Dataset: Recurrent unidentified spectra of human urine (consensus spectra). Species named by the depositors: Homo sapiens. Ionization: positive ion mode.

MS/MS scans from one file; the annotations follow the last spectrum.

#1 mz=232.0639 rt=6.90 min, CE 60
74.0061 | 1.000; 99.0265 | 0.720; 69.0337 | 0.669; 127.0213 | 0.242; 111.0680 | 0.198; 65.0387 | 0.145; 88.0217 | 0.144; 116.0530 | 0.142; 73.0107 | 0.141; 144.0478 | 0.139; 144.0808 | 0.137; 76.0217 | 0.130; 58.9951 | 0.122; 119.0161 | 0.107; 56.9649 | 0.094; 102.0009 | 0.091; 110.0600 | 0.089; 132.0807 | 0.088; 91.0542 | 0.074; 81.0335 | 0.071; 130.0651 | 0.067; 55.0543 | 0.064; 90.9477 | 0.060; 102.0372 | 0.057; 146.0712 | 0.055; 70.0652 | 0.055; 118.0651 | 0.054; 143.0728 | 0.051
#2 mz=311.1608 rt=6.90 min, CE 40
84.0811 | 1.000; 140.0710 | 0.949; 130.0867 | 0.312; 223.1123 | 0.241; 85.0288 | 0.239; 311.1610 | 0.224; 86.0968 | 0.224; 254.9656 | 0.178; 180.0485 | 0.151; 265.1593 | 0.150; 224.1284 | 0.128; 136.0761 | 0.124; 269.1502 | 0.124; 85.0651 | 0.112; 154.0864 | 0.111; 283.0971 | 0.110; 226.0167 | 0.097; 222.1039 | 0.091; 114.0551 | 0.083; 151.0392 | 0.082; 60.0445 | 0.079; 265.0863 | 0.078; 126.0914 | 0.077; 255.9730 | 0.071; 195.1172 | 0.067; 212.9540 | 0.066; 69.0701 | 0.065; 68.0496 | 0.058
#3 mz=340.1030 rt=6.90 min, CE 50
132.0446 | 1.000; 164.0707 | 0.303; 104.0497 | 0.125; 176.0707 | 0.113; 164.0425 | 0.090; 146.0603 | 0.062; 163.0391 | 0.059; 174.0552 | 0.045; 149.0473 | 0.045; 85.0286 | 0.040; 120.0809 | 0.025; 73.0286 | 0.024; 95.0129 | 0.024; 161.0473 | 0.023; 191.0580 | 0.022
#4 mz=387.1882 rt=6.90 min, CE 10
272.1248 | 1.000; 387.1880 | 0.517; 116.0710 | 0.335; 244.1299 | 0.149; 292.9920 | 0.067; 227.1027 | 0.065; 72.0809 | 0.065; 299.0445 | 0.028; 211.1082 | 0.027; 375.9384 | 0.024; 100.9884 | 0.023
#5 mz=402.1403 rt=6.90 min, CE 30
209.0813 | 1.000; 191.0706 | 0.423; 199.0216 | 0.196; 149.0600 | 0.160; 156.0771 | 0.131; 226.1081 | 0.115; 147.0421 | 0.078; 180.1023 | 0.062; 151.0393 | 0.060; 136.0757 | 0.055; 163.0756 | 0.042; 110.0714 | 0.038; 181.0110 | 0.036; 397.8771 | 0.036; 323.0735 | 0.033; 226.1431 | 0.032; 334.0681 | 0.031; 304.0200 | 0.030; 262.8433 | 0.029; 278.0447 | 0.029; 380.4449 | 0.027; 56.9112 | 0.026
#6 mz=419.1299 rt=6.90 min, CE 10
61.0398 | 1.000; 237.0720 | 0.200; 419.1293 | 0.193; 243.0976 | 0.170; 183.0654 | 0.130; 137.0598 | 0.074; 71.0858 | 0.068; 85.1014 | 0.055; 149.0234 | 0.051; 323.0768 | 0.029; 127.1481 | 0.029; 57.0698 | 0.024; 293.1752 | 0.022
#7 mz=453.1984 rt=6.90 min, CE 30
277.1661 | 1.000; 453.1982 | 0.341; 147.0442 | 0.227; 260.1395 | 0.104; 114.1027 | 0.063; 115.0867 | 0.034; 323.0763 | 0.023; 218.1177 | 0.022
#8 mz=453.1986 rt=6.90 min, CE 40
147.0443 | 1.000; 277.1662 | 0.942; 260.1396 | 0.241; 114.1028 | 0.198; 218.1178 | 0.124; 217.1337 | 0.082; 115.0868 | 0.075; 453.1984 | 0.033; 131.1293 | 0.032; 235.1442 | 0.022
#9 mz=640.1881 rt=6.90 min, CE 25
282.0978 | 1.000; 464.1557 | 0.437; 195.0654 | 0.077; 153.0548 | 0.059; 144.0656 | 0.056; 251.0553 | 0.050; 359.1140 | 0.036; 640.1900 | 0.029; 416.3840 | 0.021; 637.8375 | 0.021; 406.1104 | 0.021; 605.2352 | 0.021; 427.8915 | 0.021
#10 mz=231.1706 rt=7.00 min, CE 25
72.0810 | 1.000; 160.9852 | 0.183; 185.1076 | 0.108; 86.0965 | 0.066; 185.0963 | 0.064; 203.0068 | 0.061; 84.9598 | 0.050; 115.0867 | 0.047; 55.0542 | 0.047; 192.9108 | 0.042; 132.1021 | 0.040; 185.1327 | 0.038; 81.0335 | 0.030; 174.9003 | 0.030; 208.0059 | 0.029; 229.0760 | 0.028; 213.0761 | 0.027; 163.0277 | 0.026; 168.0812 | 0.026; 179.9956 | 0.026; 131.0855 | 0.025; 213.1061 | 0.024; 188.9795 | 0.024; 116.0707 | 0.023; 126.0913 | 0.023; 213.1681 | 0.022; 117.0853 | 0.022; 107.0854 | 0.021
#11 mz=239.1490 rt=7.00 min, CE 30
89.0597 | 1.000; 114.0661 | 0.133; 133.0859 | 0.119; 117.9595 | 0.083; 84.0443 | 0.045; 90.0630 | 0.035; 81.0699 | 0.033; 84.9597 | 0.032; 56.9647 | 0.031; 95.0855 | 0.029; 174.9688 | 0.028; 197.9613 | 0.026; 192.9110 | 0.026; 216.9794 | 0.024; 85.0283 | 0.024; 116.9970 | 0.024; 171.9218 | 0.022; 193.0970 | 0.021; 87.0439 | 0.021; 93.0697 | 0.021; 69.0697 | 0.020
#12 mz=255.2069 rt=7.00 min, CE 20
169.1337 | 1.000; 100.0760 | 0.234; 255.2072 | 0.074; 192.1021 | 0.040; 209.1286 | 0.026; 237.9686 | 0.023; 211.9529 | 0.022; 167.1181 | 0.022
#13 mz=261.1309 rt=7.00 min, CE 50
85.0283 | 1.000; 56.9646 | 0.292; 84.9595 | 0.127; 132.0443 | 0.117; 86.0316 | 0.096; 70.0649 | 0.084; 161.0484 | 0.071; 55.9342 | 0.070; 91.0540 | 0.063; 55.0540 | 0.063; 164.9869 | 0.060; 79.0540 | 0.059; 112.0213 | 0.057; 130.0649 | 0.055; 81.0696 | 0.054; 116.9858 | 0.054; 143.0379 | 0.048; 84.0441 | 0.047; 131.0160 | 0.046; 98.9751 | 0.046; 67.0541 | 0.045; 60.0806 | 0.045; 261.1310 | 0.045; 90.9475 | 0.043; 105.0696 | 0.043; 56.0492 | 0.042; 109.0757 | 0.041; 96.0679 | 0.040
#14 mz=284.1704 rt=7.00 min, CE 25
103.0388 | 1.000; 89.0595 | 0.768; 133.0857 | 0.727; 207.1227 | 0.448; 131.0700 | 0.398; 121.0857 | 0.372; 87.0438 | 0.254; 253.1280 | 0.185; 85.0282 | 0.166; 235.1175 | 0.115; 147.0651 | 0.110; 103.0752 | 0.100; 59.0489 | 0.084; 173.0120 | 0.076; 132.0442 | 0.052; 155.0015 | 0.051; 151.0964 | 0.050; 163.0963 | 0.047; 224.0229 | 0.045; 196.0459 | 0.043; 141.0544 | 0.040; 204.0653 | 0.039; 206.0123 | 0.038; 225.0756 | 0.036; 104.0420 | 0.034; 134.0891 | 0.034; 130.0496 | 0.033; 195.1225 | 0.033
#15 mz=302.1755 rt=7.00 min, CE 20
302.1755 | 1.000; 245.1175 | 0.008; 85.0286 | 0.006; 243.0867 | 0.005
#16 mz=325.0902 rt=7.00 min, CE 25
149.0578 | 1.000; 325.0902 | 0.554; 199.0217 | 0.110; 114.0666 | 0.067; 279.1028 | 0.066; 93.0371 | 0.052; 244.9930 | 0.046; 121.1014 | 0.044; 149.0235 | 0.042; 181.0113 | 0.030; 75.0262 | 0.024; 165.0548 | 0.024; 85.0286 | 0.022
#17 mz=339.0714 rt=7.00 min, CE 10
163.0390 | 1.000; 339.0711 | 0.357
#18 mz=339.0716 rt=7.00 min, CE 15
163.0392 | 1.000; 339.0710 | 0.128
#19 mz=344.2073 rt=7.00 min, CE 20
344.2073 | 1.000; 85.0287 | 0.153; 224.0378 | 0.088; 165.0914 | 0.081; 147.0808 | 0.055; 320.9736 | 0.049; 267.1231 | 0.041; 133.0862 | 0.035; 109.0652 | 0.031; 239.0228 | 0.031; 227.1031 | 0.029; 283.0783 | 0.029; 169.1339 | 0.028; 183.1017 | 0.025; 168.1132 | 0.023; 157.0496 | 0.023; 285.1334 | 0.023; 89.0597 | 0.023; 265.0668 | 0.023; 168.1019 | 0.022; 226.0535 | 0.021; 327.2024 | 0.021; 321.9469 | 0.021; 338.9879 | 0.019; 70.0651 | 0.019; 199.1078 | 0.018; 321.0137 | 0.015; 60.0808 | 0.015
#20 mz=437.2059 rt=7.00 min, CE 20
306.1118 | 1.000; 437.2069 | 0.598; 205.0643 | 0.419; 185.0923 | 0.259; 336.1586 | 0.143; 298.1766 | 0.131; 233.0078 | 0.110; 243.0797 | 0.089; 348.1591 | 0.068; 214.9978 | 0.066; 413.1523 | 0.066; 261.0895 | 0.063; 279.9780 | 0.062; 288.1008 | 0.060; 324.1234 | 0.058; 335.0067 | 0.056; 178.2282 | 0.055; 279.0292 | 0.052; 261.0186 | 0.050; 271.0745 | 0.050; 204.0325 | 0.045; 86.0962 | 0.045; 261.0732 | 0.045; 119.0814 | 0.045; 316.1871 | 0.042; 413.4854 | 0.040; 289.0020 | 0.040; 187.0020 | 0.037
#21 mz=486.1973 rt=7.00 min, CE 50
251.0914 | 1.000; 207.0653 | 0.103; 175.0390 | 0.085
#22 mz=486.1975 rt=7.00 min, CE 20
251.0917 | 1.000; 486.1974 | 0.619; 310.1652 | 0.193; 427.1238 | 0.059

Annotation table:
1 (232.0639): Likely formula C9H13NO4S ([M+H]+, ion C9H14NO4S+).
Candidates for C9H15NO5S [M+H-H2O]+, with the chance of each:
- CC(=O)NC(CSCC(C)C(=O)O)C(=O)O, p=13%
- none of these, p=87%
Peaks:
- 55.0543 C4H7+ (C5H7NO4S lost)
- 58.9951 C2H3S+ (C7H11NO4 lost)
- 65.0387 C5H5+ (C4H9NO4S lost)
- 69.0337 C4H5O+ (C5H9NO3S lost)
- 70.0652 C4H8N+ (C5H6O4S lost)
- 73.0107 C3H5S+ (C6H9NO4 lost)
- 74.0061 C2H4NS+ (C7H10O4 lost)
- 76.0217 C2H6NS+ (C7H8O4 lost)
- 81.0335 C5H5O+ (C4H9NO3S lost)
- 88.0217 C3H6NS+ (C6H8O4 lost)
- 91.0542 C7H7+ (C2H7NO4S lost)
- 99.0265 C5H7S+ (C4H7NO4 lost)
- 102.0009 C3H4NOS+ (C6H10O3 lost)
- 102.0372 C4H8NS+ (C5H6O4 lost)
- 110.0600 C6H8NO+ (C3H6O3S lost)
- 116.0530 C5H10NS+ (C4H4O4 lost)
- 118.0651 C8H8N+ (CH6O4S lost)
- 119.0161 C4H7O2S+ (C5H7NO2 lost)
- 127.0213 C6H7OS+ (C3H7NO3 lost)
- 130.0651 C9H8N+ (H6O4S lost)
- 132.0807 C9H10N+ (H4O4S lost)
- 144.0478 C6H10NOS+ (C3H4O3 lost)
2 (311.1608): Likely formula C15H22N2O5 ([M+H]+, ion C15H23N2O5+).
Candidates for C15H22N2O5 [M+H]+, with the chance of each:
- COc1cn(CCCCC(NC(C)=O)C(=O)O)c(C)cc1=O (in silico), p=7%
- CCc1c(O)c(=O)ccn1CCCCC(NC(C)=O)C(=O)O (in silico), p=3%
- none of these, p=90%
Peaks:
- 60.0445 C2H6NO+
- 68.0496 C4H6N+
- 69.0701 C5H9+
- 84.0811 C5H10N+
- 85.0288 C4H5O2+
- 85.0651 C5H9O+
- 86.0968 C5H12N+
- 114.0551 C5H8NO2+ (C10H15NO3 lost)
- 126.0914 C7H12NO+ (C8H11NO4 lost)
- 130.0867 C6H12NO2+ (C9H11NO3 lost)
- 136.0761 C8H10NO+ (C7H13NO4 lost)
- 140.0710 C7H10NO2+ (C8H13NO3 lost)
- 151.0392 C8H7O3+ (C7H16N2O2 lost)
- 154.0864 C8H12NO2+ (C7H11NO3 lost)
- 224.1284 C12H18NO3+ (C3H5NO2 lost)
- 269.1502 C13H21N2O4+ (C2H2O lost)
- 311.1610 C15H23N2O5+ (precursor)
3 (340.1030): Tentative composition C15H18NO8+.
Peaks:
- 85.0286 C4H5O2+
- 104.0497 C7H6N+
- 132.0446 C8H6NO+
- 146.0603 C9H8NO+ (C6H10O7 lost)
- 163.0391 C9H7O3+ (C6H11NO5 lost)
- 164.0707 C9H10NO2+ (C6H8O6 lost)
- 174.0552 C10H8NO2+ (C5H10O6 lost)
- 176.0707 C10H10NO2+ (C5H8O6 lost)
4 (387.1882): Likely formula C16H26N4O7 ([M+H]+, ion C16H27N4O7+).
Peaks:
- 72.0809 C4H10N+
- 116.0710 C5H10NO2+
- 227.1027 C10H15N2O4+ (C6H12N2O3 lost)
- 244.1299 C10H18N3O4+ (C6H9NO3 lost)
- 272.1248 C11H18N3O5+ (C5H9NO2 lost)
- 387.1880 C16H27N4O7+ (precursor)
5 (402.1403): Likely formula C17H20O10 ([M+NH4]+, ion C17H24NO10+).
Peaks:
- 149.0600 C9H9O2+
- 151.0393 C8H7O3+
- 163.0756 C10H11O2+
- 180.1023 C10H14NO2+
- 191.0706 C11H11O3+
- 209.0813 C11H13O4+ (C6H11NO6 lost)
- 226.1081 C11H16NO4+ (C6H8O6 lost)
6 (419.1299): C16H23N2O11+ fits the precursor and fragments; [M+H]+ of C16H22N2O11. Structure not assigned.
Peaks:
- 71.0858 C5H11+
- 85.1014 C6H13+
- 137.0598 C8H9O2+
- 149.0234 C8H5O3+
- 183.0654 C9H11O4+
- 237.0720 C7H13N2O7+ (C9H10O4 lost)
- 243.0976 C10H15N2O5+ (C6H8O6 lost)
- 419.1293 C16H23N2O11+ (precursor)
7 (453.1984): Likely formula C20H28N4O8 ([M+H]+, ion C20H29N4O8+). Likely class: Organooxygen compounds.
Candidates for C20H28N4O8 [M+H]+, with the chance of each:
- N=C(N)NCCCCNC(=O)C=Cc1ccc(OC2OC(C(=O)O)C(O)C(O)C2O)cc1 (in silico), p=16%
- none of these, p=84%
Peaks:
- 114.1027 C5H12N3+
- 147.0442 C9H7O2+
- 260.1395 C14H18N3O2+ (C6H11NO6 lost)
- 277.1661 C14H21N4O2+ (C6H8O6 lost)
- 453.1982 C20H29N4O8+ (precursor)
8 (453.1986): Likely formula C20H28N4O8 ([M+H]+, ion C20H29N4O8+).
Candidates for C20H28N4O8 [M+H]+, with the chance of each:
- N=C(N)NCCCCNC(=O)C=Cc1ccc(OC2OC(C(=O)O)C(O)C(O)C2O)cc1 (in silico), p=16%
- none of these, p=84%
Peaks:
- 114.1028 C5H12N3+
- 115.0868 C5H11N2O+
- 147.0443 C9H7O2+
- 217.1337 C13H17N2O+
- 218.1178 C13H16NO2+
- 260.1396 C14H18N3O2+ (C6H11NO6 lost)
- 277.1662 C14H21N4O2+ (C6H8O6 lost)
- 453.1984 C20H29N4O8+ (precursor)
9 (640.1881): Composition C28H34NO16+; not identified further.
Peaks:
- 144.0656 C6H10NO3+
- 153.0548 C8H9O3+
- 195.0654 C10H11O4+
- 251.0553 C12H11O6+
- 282.0978 C13H16NO6+
- 464.1557 C22H26NO10+ (C6H8O6 lost)
- 640.1900 C28H34NO16+ (precursor)
10 (231.1706): Likely formula C11H22N2O3 ([M+H]+, ion C11H23N2O3+).
Candidates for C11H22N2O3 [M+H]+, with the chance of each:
- Valylleucine, CC(C)CC(NC(=O)C(N)C(C)C)C(=O)O, p=8%
- ValylIsoleucine, CCC(C)C(NC(=O)C(N)C(C)C)C(=O)O, p=6%
- none of these, p=86%
Peaks:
- 55.0542 C4H7+ (C7H16N2O3 lost)
- 72.0810 C4H10N+ (C7H13NO3 lost)
- 86.0965 C5H12N+ (C6H11NO3 lost)
- 115.0867 C5H11N2O+ (C6H12O2 lost)
11 (239.1490): Likely formula C10H22O6 ([M+H]+, ion C10H23O6+).
Candidates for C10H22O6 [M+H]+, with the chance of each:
- pentaethylene glycol, OCCOCCOCCOCCOCCO, p=43%
- none of these, p=57%
Peaks:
- 89.0597 C4H9O2+ (C6H14O4 lost)
- 133.0859 C6H13O3+ (C4H10O3 lost)
12 (255.2069): Composition C14H27N2O2+; not identified further.
Peaks:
- 100.0760 C5H10NO+ (C9H17NO lost)
- 169.1337 C9H17N2O+ (C5H10O lost)
- 255.2072 C14H27N2O2+ (precursor)
13 (261.1309): Likely formula C10H22O6 ([M+Na]+, ion C10H22NaO6+). Another ion of the same compound would help confirm this.
Peaks:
- 55.0540 C4H7+
- 67.0541 C5H7+ (C5H15NaO6 lost)
- 79.0540 C6H7+ (C4H15NaO6 lost)
- 81.0696 C6H9+ (C4H13NaO6 lost)
- 85.0283 C4H5O2+ (C6H17NaO4 lost)
- 91.0540 C7H7+ (C3H15NaO6 lost)
- 105.0696 C8H9+ (C2H13NaO6 lost)
- 261.1310 C10H22NaO6+ (precursor)
14 (284.1704): Likely formula C11H22O7 ([M+NH4]+, ion C11H26NO7+).
Peaks:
- 59.0489 C3H7O+
- 85.0282 C4H5O2+ (C7H21NO5 lost)
- 87.0438 C4H7O2+ (C7H19NO5 lost)
- 89.0595 C4H9O2+ (C7H17NO5 lost)
- 103.0388 C4H7O3+ (C7H19NO4 lost)
- 103.0752 C5H11O2+ (C6H15NO5 lost)
- 121.0857 C5H13O3+ (C6H13NO4 lost)
- 131.0700 C6H11O3+ (C5H15NO4 lost)
- 133.0857 C6H13O3+ (C5H13NO4 lost)
- 147.0651 C6H11O4+ (C5H15NO3 lost)
- 151.0964 C6H15O4+ (C5H11NO3 lost)
- 163.0963 C7H15O4+ (C4H11NO3 lost)
- 207.1227 C9H19O5+ (C2H7NO2 lost)
- 235.1175 C10H19O6+ (CH7NO lost)
- 253.1280 C10H21O7+ (CH5N lost)
15 (302.1755): Composition C18H24NO3+; not identified further.
Peaks:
- 85.0286 C4H5O2+
- 245.1175 C15H17O3+ (C3H7N lost)
- 302.1755 C18H24NO3+ (precursor)
16 (325.0902): Likely formula C13H18O8 ([M+Na]+, ion C13H18NaO8+).
Peaks:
- 121.1014 C9H13+
- 149.0235 C8H5O3+ (C5H13NaO5 lost)
- 149.0578 C7H10NaO2+ (C6H8O6 lost)
- 199.0217 C6H8NaO6+ (C7H10O2 lost)
- 325.0902 C13H18NaO8+ (precursor)
17 (339.0714): Composition C15H15O9+; not identified further. Another ion of the same compound would help confirm this.
Peaks:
- 163.0390 C9H7O3+ (C6H8O6 lost)
- 339.0711 C15H15O9+ (precursor)
18 (339.0716): Composition C15H15O9+; not identified further. Another ion of the same compound would help confirm this.
Peaks:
- 163.0392 C9H7O3+ (C6H8O6 lost)
- 339.0710 C15H15O9+ (precursor)
19 (344.2073): Level 3: CAR 10:2;O2 | C17H29NO6 | [M+H]+. Only the carbons, unsaturation and extra oxygens of the chain are known.
Peaks:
- 60.0808 C3H10N+
- 70.0651 C4H8N+
- 85.0287 C4H5O2+
- 89.0597 C4H9O2+
- 109.0652 C7H9O+
- 133.0862 C6H13O3+
- 147.0808 C10H11O+ (C7H19NO5 lost)
- 157.0496 C7H9O4+ (C10H21NO2 lost)
- 165.0914 C10H13O2+ (C7H17NO4 lost)
- 168.1019 C9H14NO2+ (C8H16O4 lost)
- 183.1017 C10H15O3+ (C7H15NO3 lost)
- 267.1231 C14H19O5+ (C3H11NO lost)
- 285.1334 C14H21O6+ (C3H9N lost)
- 344.2073 C17H30NO6+ (precursor)
20 (437.2059): Likely formula C17H32N4O7S ([M+H]+, ion C17H33N4O7S+).
Peaks:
- 86.0962 C5H12N+
- 119.0814 C4H11N2O2+
- 185.0923 C8H13N2O3+
- 204.0325 C7H10NO4S+
- 243.0797 C10H15N2O3S+ (C7H18N2O4 lost)
- 279.0292 C8H11N2O7S+ (C9H22N2 lost)
- 288.1008 C11H18N3O4S+ (C6H15NO3 lost)
- 298.1766 C14H24N3O4+ (C3H9NO3S lost)
- 306.1118 C11H20N3O5S+ (C6H13NO2 lost)
- 316.1871 C14H26N3O5+ (C3H7NO2S lost)
- 324.1234 C11H22N3O6S+ (C6H11NO lost)
- 336.1586 C13H26N3O5S+ (C4H7NO2 lost)
- 348.1591 C14H26N3O5S+ (C3H7NO2 lost)
- 437.2069 C17H33N4O7S+ (precursor)
21 (486.1973): Composition C22H32NO11+; not identified further.
Peaks:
- 175.0390 C10H7O3+
- 207.0653 C11H11O4+
- 251.0914 C13H15O5+
22 (486.1975): Composition C22H32NO11+; not identified further.
Peaks:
- 251.0917 C13H15O5+
- 310.1652 C16H24NO5+ (C6H8O6 lost)
- 427.1238 C19H23O11+ (C3H9N lost)
- 486.1974 C22H32NO11+ (precursor)
